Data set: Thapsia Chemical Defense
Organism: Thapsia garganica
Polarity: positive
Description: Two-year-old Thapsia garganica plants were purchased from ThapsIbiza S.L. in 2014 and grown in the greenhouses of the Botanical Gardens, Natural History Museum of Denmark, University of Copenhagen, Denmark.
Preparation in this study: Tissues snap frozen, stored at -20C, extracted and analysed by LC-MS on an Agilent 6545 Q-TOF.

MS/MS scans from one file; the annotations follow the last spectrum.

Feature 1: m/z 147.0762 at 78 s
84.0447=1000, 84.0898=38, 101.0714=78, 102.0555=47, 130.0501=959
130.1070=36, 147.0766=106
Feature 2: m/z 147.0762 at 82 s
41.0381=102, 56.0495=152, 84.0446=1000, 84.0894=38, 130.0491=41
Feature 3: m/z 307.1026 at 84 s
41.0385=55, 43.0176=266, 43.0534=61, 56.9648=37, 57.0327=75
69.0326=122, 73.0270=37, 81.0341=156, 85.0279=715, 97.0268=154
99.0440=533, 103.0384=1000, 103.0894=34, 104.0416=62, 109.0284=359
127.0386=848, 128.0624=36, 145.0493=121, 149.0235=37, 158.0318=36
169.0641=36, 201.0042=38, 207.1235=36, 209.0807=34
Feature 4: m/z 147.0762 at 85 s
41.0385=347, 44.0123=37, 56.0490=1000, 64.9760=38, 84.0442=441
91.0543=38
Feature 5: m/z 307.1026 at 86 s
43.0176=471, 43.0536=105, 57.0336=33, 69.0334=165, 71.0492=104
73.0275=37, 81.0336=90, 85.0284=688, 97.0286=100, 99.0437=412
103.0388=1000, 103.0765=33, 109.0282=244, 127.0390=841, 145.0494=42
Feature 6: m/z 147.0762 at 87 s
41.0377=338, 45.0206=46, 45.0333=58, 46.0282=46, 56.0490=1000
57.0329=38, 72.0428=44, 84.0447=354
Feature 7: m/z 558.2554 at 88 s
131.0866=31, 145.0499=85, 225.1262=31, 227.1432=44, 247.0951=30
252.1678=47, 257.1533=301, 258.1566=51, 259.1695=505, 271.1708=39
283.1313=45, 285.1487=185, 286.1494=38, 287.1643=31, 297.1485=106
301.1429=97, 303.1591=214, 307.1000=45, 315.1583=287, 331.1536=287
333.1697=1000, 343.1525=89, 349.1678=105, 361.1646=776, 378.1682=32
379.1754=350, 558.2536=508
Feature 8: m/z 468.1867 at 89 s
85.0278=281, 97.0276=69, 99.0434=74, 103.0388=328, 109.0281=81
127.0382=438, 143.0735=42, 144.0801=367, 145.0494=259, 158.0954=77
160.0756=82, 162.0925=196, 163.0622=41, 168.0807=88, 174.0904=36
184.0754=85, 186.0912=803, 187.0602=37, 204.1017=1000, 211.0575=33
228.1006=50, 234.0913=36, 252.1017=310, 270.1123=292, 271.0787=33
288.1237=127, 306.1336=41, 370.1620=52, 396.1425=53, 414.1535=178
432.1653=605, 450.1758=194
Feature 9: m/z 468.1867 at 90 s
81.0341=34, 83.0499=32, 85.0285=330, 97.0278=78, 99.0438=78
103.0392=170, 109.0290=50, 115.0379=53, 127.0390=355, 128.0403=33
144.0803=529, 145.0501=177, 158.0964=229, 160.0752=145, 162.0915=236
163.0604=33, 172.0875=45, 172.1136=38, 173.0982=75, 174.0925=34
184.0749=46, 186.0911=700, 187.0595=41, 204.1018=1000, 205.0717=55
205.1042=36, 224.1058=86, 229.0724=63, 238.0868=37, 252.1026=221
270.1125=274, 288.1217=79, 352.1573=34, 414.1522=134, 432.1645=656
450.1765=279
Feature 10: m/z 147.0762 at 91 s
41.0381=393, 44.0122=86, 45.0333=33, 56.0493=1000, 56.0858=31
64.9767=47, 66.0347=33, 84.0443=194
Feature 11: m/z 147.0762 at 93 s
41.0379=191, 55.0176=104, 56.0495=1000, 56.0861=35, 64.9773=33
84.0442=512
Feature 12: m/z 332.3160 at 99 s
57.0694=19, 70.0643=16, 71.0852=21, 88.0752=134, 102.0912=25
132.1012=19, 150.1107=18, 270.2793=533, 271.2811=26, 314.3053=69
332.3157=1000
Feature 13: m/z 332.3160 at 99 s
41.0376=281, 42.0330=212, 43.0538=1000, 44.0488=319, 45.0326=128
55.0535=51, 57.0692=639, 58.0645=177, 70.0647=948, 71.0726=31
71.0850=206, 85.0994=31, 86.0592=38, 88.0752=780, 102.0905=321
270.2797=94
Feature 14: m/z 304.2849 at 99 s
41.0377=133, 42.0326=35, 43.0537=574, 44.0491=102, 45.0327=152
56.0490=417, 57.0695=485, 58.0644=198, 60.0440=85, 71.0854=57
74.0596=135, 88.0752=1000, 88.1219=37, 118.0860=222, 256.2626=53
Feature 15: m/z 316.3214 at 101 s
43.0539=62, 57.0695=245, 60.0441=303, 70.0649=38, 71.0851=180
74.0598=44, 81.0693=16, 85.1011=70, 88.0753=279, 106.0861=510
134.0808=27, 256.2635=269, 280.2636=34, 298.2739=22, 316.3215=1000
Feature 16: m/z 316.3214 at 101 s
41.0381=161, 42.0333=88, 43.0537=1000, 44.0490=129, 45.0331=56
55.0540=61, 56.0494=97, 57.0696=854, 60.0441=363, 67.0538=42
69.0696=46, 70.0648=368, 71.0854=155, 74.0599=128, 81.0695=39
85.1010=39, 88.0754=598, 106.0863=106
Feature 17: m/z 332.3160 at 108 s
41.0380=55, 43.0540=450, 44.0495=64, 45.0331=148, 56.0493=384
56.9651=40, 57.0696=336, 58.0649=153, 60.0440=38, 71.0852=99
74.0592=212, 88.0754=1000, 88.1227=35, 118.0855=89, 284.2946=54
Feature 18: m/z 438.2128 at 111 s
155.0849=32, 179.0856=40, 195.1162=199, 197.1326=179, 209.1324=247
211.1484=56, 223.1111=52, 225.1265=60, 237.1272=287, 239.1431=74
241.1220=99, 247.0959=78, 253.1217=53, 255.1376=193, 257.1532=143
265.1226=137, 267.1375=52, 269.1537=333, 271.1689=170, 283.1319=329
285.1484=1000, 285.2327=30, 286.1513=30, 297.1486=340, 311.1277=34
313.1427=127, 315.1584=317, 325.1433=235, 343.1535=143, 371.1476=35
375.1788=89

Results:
1 (147.0762): C5H10N2O3, seen as [M+H]+; assigned to Glutamine, NC(=O)CCC(N)C(=O)O.
Possible structures for C5H10N2O3 [M+H]+ (probability): Glutamine, NC(=O)CCC(N)C(=O)O 0.91 | other 0.09
2 (147.0762): Neutral formula C5H10N2O3 ([M+H]+); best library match Glutamine, SMILES N=C(O)CCC(N)C(=O)O.
3 (307.1026): Ion formula C12H19O9+; adduct and structure open.
4 (147.0762): Fragment formulas: 84.0442 C4H6NO+, 56.0490 C3H6N+. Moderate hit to Glutamine, N=C(O)CCC(N)C(=O)O; C5H10N2O3 as [M+H]+. The formula is firmer than the structure.
5 (307.1026): Ion formula C12H19O9+; adduct and structure open.
6 (147.0762): Ion formula C5H11N2O3+; adduct and structure open.
7 (558.2554): Fragment formulas: 361.1646 C20H25O6+, 333.1697 C19H25O5+, 259.1695 C17H23O2+. Ion C26H40NO12+, likely [M+NH4]+ of C26H36O12; structure open.
8 (468.1867): Assigned ions: 432.1653 C22H26NO8+, 204.1017 C12H14NO2+, 186.0912 C12H12NO+, 127.0382 C6H7O3+. Ion formula C22H30NO10+; adduct and structure open.
9 (468.1867): Ion C22H30NO10+, likely [M+H]+ of C22H29NO10; structure open.
Possible structures for C22H29NO10 [M+H]+ (probability): CC(O)(CC(=O)O)CC(=O)OCC1OC(OCCc2c[nH]c3ccccc23)C(O)C(O)C1O (in silico) 0.11 | other 0.89
10 (147.0762): Ion formula C5H11N2O3+; adduct and structure open.
11 (147.0762): Ion formula C5H11N2O3+; adduct and structure open.
12 (332.3160): Ion C19H42NO3+, likely [M+H]+ of C19H41NO3; structure open. Class: Organonitrogen compounds.
Possible structures for C19H41NO3 [M+H]+ (probability): CCCCCCCCCCCCCN(CCO)CCOCCO (in silico) 0.20 | other 0.80
13 (332.3160): Ion formula C19H42NO3+; adduct and structure open.
Possible structures (probability): tris(2-hydroxyethyl)-tridecylazanium, CCCCCCCCCCCCC[N+](CCO)(CCO)CCO as [M]+ 0.30 | 2-[3-dodecoxypropyl(2-hydroxyethyl)amino]ethanol, CCCCCCCCCCCCOCCCN(CCO)CCO as [M+H]+ 0.08 | other 0.62
14 (304.2849): Ion formula C17H38NO3+; adduct and structure open.
Possible structures (probability): dodecyl-bis(2-hydroxyethyl)-(hydroxymethyl)azanium, CCCCCCCCCCCC[N+](CO)(CCO)CCO as [M]+ 0.18 | N,N-bis(2-hydroxyethyl)tridecan-1-amine oxide, CCCCCCCCCCCCC[N+]([O-])(CCO)CCO as [M+H]+ 0.05 | CCCCCCCCCCCCO[N+](C)(CCO)CCO as [M]+ (in silico) 0.04 | other 0.73
15 (316.3214): Ion C19H42NO2+, likely [M+H]+ of C19H41NO2; structure open. Class: Organonitrogen compounds.
Possible structures for C19H41NO2 [M+H]+ (probability): 2-[2-hydroxyethyl(pentadecyl)amino]ethanol, CCCCCCCCCCCCCCCN(CCO)CCO 0.30 | other 0.70
16 (316.3214): Ion C19H42NO2+, likely [M+H]+ of C19H41NO2; structure open. Class: Organonitrogen compounds.
Possible structures for C19H41NO2 [M+H]+ (probability): 2-[2-hydroxyethyl(pentadecyl)amino]ethanol, CCCCCCCCCCCCCCCN(CCO)CCO 0.44 | 2-[2-hydroxyethyl(13-methyltetradecyl)amino]ethanol, CC(C)CCCCCCCCCCCCN(CCO)CCO 0.04 | other 0.52
17 (332.3160): Ion C19H42NO3+, likely [M+H]+ of C19H41NO3; structure open.
Possible structures for C19H41NO3 [M+H]+ (probability): CCCCCCCCCCCCCCC[N+]([O-])(CCO)CCO (in silico) 0.16 | other 0.84
18 (438.2128): Ion C22H32NO8+, likely [M+NH4]+ of C22H28O8; structure open.
